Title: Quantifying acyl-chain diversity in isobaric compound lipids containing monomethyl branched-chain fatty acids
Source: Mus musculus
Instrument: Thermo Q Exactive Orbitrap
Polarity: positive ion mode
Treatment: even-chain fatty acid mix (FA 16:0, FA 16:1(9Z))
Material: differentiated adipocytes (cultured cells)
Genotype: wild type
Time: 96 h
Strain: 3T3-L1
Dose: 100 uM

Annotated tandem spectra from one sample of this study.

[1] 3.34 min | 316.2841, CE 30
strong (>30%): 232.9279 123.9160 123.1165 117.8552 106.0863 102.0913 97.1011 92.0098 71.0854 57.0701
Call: The ion is C18H38NO3+. Confidence 1.00.
Annotated peaks: m/z 57.0701 C4H9+; m/z 71.0854 C5H11+; m/z 97.1011 C7H13+; m/z 123.1165 C9H15+

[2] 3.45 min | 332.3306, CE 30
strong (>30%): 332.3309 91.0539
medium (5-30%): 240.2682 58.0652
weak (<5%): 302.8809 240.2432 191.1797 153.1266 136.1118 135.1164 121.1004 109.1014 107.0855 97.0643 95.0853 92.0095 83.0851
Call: The ion is C23H42N+. Class: Benzene and substituted derivatives. Confidence 1.00.
Annotated peaks: m/z 58.0652 C3H8N+; m/z 91.0539 C7H7+; m/z 135.1164 C10H15+; m/z 240.2682 C16H34N+; m/z 332.3309 C23H42N+ precursor

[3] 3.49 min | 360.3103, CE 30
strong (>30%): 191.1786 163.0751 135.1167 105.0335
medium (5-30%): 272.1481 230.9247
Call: Precursor ion composition C20H42NO4+; no structure assigned.
Annotated peaks: m/z 105.0335 C7H5O+; m/z 135.1167 C10H15+; m/z 191.1786 C14H23+

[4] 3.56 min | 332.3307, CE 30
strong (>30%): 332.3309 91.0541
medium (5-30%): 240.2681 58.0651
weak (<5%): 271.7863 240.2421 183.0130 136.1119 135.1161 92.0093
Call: The ion is C23H42N+. Class: Benzene and substituted derivatives. Confidence 1.00.
Annotated peaks: m/z 58.0651 C3H8N+; m/z 91.0541 C7H7+; m/z 240.2681 C16H34N+; m/z 332.3309 C23H42N+ precursor

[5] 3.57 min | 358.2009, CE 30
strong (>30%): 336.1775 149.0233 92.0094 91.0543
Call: The ion is C21H28NO4+. Confidence 0.94.
Annotated peaks: m/z 91.0543 C7H7+; m/z 149.0233 C8H5O3+
Chance of each structure for C21H24O4 [M+NH4]+: 1-O-benzyl 2-O-hexan-2-yl benzene-1,2-dicarboxylate, CCCCC(C)OC(=O)c1ccccc1C(=O)OCc1ccccc1, p=11%; 1-O-benzyl 2-O-(2-ethylbutyl) benzene-1,2-dicarboxylate, CCC(CC)COC(=O)c1ccccc1C(=O)OCc1ccccc1, p=3%; something else, p=86%

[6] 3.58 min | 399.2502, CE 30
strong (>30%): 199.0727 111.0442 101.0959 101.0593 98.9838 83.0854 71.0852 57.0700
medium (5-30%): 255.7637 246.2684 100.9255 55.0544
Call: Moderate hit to Tri(butoxyethyl)phosphate, C(COP(=O)(OCCOCCCC)OCCOCCCC)OCCCC; C18H39O7P as [M+H]+. The formula is firmer than the structure.
Annotated peaks: m/z 55.0544 C4H7+; m/z 57.0700 C4H9+; m/z 83.0854 C6H11+; m/z 98.9838 H4O4P+; m/z 101.0959 C6H13O+; m/z 199.0727 C6H16O5P+

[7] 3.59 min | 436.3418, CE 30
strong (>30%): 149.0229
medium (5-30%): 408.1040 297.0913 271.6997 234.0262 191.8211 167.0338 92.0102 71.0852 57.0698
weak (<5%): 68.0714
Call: Likely formula C26H42O4 ([M+NH4]+, ion C26H46NO4+). Class: Benzene and substituted derivatives. Confidence 0.90.
Annotated peaks: m/z 57.0698 C4H9+; m/z 71.0852 C5H11+; m/z 149.0229 C8H5O3+; m/z 167.0338 C8H7O4+
Chance of each structure for C26H42O4 [M+NH4]+: Dinonyl phthalate, CCCCCCCCCOC(=O)c1ccccc1C(=O)OCCCCCCCCC, p=11%; Octyl decyl phthalate, CCCCCCCCCCOC(=O)c1ccccc1C(=O)OCCCCCCCC, p=5%; 1-O-heptyl 2-O-undecyl benzene-1,2-dicarboxylate, CCCCCCCCCCCOC(=O)c1ccccc1C(=O)OCCCCCCC, p=4%; bis(2-ethylheptyl) benzene-1,2-dicarboxylate, CCCCCC(CC)COC(=O)c1ccccc1C(=O)OCC(CC)CCCCC, p=3%; something else, p=77%

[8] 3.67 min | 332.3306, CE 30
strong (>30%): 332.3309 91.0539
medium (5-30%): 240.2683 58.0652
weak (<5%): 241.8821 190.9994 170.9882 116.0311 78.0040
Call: The ion is C23H42N+. Class: Benzene and substituted derivatives. Confidence 1.00.
Annotated peaks: m/z 58.0652 C3H8N+; m/z 91.0539 C7H7+; m/z 240.2683 C16H34N+; m/z 332.3309 C23H42N+ precursor

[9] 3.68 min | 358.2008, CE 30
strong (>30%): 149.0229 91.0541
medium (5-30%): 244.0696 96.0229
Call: The ion is C21H28NO4+. Confidence 0.91.
Annotated peaks: m/z 91.0541 C7H7+; m/z 149.0229 C8H5O3+
Chance of each structure for C21H24O4 [M+NH4]+: 1-O-benzyl 2-O-hexan-2-yl benzene-1,2-dicarboxylate, CCCCC(C)OC(=O)c1ccccc1C(=O)OCc1ccccc1, p=11%; 1-O-benzyl 2-O-(2-ethylbutyl) benzene-1,2-dicarboxylate, CCC(CC)COC(=O)c1ccccc1C(=O)OCc1ccccc1, p=4%; something else, p=85%

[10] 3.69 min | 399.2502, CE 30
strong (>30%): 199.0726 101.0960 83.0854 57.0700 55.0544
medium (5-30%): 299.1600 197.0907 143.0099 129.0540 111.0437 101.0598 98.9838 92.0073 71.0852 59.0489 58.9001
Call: The ion is C18H40O7P+. Confidence 1.00.
Annotated peaks: m/z 55.0544 C4H7+; m/z 57.0700 C4H9+; m/z 59.0489 C3H7O+; m/z 71.0852 C5H11+; m/z 83.0854 C6H11+; m/z 98.9838 H4O4P+; m/z 101.0598 C5H9O2+; m/z 101.0960 C6H13O+; m/z 111.0437 C6H7O2+; m/z 129.0540 C6H9O3+; m/z 143.0099 C2H8O5P+; m/z 199.0726 C6H16O5P+; m/z 299.1600 C12H28O6P+

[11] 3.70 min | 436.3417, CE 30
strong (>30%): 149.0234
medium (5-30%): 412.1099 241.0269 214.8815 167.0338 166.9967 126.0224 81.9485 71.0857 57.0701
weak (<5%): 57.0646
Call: Likely formula C26H42O4 ([M+NH4]+, ion C26H46NO4+). Class: Benzene and substituted derivatives. Confidence 0.90.
Annotated peaks: m/z 57.0701 C4H9+; m/z 71.0857 C5H11+; m/z 149.0234 C8H5O3+; m/z 167.0338 C8H7O4+
Chance of each structure for C26H42O4 [M+NH4]+: Dinonyl phthalate, CCCCCCCCCOC(=O)c1ccccc1C(=O)OCCCCCCCCC, p=11%; Octyl decyl phthalate, CCCCCCCCCCOC(=O)c1ccccc1C(=O)OCCCCCCCC, p=5%; 1-O-heptyl 2-O-undecyl benzene-1,2-dicarboxylate, CCCCCCCCCCCOC(=O)c1ccccc1C(=O)OCCCCCCC, p=4%; bis(2-ethylheptyl) benzene-1,2-dicarboxylate, CCCCCC(CC)COC(=O)c1ccccc1C(=O)OCC(CC)CCCCC, p=3%; something else, p=77%

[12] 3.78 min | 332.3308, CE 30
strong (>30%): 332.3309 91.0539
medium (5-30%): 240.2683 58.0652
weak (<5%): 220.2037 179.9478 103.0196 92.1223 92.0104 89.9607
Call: The ion is C23H42N+. Class: Benzene and substituted derivatives. Confidence 1.00.
Annotated peaks: m/z 58.0652 C3H8N+; m/z 91.0539 C7H7+; m/z 240.2683 C16H34N+; m/z 332.3309 C23H42N+ precursor

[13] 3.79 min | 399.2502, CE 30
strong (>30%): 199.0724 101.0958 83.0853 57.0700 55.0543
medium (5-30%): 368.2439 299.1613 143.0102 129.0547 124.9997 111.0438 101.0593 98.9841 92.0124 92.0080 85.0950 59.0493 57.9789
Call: [M+H]+ of C18H39O7P: Tri(butoxyethyl)phosphate, CCCCOCCOP(=O)(OCCOCCCC)OCCOCCCC. Class: Organic phosphoric acids and derivatives. Confidence 0.96.
Annotated peaks: m/z 55.0543 C4H7+; m/z 57.0700 C4H9+; m/z 59.0493 C3H7O+; m/z 83.0853 C6H11+; m/z 98.9841 H4O4P+; m/z 101.0593 C5H9O2+; m/z 101.0958 C6H13O+; m/z 111.0438 C6H7O2+; m/z 124.9997 C2H6O4P+; m/z 129.0547 C6H9O3+; m/z 143.0102 C2H8O5P+; m/z 199.0724 C6H16O5P+; m/z 299.1613 C12H28O6P+
Chance of each structure for C18H39O7P [M+H]+: Tri(butoxyethyl)phosphate, CCCCOCCOP(=O)(OCCOCCCC)OCCOCCCC, p=96%; something else, p=4%

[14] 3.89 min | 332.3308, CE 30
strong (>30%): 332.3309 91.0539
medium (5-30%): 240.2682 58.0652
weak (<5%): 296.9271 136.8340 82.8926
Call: The ion is C23H42N+. Class: Benzene and substituted derivatives. Confidence 1.00.
Annotated peaks: m/z 58.0652 C3H8N+; m/z 91.0539 C7H7+; m/z 240.2682 C16H34N+; m/z 332.3309 C23H42N+ precursor

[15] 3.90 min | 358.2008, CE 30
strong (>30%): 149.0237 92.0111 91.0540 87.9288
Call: The ion is C21H28NO4+. Confidence 0.91.
Annotated peaks: m/z 91.0540 C7H7+; m/z 149.0237 C8H5O3+
Chance of each structure for C21H24O4 [M+NH4]+: 1-O-benzyl 2-O-hexan-2-yl benzene-1,2-dicarboxylate, CCCCC(C)OC(=O)c1ccccc1C(=O)OCc1ccccc1, p=14%; 1-O-benzyl 2-O-(2-ethylbutyl) benzene-1,2-dicarboxylate, CCC(CC)COC(=O)c1ccccc1C(=O)OCc1ccccc1, p=4%; something else, p=82%

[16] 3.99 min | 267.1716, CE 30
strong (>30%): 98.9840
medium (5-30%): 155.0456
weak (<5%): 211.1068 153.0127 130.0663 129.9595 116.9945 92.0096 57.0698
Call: [M+H]+ of C12H27O4P: Tributyl phosphate, CCCCOP(=O)(OCCCC)OCCCC. Class: Organic phosphoric acids and derivatives. Confidence 0.91.
Annotated peaks: m/z 98.9840 H4O4P+; m/z 155.0456 C4H12O4P+
Chance of each structure for C12H27O4P [M+H]+: Tributyl phosphate, CCCCOP(=O)(OCCCC)OCCCC, p=91%; something else, p=9%

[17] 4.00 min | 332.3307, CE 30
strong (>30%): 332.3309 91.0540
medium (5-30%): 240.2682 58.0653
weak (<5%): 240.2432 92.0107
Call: The ion is C23H42N+. Class: Benzene and substituted derivatives. Confidence 1.00.
Annotated peaks: m/z 58.0653 C3H8N+; m/z 91.0540 C7H7+; m/z 240.2682 C16H34N+; m/z 332.3309 C23H42N+ precursor

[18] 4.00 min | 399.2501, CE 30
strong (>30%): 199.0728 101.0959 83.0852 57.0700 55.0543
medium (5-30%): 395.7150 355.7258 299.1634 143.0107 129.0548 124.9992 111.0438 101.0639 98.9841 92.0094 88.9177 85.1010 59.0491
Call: [M+H]+ of C18H39O7P: Tri(butoxyethyl)phosphate, CCCCOCCOP(=O)(OCCOCCCC)OCCOCCCC. Class: Organic phosphoric acids and derivatives. Confidence 0.95.
Annotated peaks: m/z 55.0543 C4H7+; m/z 57.0700 C4H9+; m/z 59.0491 C3H7O+; m/z 83.0852 C6H11+; m/z 85.1010 C6H13+; m/z 98.9841 H4O4P+; m/z 101.0959 C6H13O+; m/z 111.0438 C6H7O2+; m/z 124.9992 C2H6O4P+; m/z 129.0548 C6H9O3+; m/z 143.0107 C2H8O5P+; m/z 199.0728 C6H16O5P+
Chance of each structure for C18H39O7P [M+H]+: Tri(butoxyethyl)phosphate, CCCCOCCOP(=O)(OCCOCCCC)OCCOCCCC, p=95%; something else, p=5%

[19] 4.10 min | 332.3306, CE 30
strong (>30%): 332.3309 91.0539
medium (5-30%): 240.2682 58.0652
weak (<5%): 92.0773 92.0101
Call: The ion is C23H42N+. Class: Benzene and substituted derivatives. Confidence 1.00.
Annotated peaks: m/z 58.0652 C3H8N+; m/z 91.0539 C7H7+; m/z 240.2682 C16H34N+; m/z 332.3309 C23H42N+ precursor

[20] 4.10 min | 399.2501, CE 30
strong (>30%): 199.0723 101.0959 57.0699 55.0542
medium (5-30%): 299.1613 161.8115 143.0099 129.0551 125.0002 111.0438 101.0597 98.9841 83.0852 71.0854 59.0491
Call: [M+H]+ of C18H39O7P: Tri(butoxyethyl)phosphate, CCCCOCCOP(=O)(OCCOCCCC)OCCOCCCC. Class: Organic phosphoric acids and derivatives. Confidence 0.96.
Annotated peaks: m/z 55.0542 C4H7+; m/z 57.0699 C4H9+; m/z 59.0491 C3H7O+; m/z 71.0854 C5H11+; m/z 83.0852 C6H11+; m/z 98.9841 H4O4P+; m/z 101.0597 C5H9O2+; m/z 101.0959 C6H13O+; m/z 111.0438 C6H7O2+; m/z 125.0002 C2H6O4P+; m/z 129.0551 C6H9O3+; m/z 143.0099 C2H8O5P+; m/z 199.0723 C6H16O5P+; m/z 299.1613 C12H28O6P+
Chance of each structure for C18H39O7P [M+H]+: Tri(butoxyethyl)phosphate, CCCCOCCOP(=O)(OCCOCCCC)OCCOCCCC, p=96%; something else, p=4%
